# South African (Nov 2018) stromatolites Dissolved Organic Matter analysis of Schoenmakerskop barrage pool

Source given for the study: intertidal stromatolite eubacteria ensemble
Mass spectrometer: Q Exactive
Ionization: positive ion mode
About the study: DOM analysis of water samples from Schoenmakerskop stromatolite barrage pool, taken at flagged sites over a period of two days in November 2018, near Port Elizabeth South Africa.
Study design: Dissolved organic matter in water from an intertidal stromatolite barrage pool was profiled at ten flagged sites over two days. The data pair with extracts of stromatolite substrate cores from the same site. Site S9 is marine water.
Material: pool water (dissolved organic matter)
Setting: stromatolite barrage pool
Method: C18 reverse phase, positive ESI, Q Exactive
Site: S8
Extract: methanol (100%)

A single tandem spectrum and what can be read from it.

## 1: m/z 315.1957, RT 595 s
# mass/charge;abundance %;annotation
81.0700;24;C6H9+
93.0699;37;C7H9+
95.0855;24;C7H11+
107.0855;26;C8H11+
119.0855;20;C9H11+ loss of C11H16O3
121.1011;64;
135.0803;23;C9H11O+ loss of C11H16O2
149.0597;55;C9H9O2+ loss of C11H18O
149.0961;34;C10H13O+ loss of C10H14O2
167.1066;73;C10H15O2+ loss of C10H12O
175.0752;40;C11H11O2+ loss of C9H16O
215.1431;25;C15H19O+ loss of C5H8O2
223.0636;22;
225.0429;32;
233.1535;100;C15H21O2+ loss of C5H6O
269.1897;20;C19H25O+ loss of CH2O2
297.1845;50;C20H25O2+ loss of H2O
315.1953;91;C20H27O3+ precursor

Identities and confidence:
1 (315.1957): Ion formula C20H27O3+; adduct and structure open. Estimated probability 1.00.
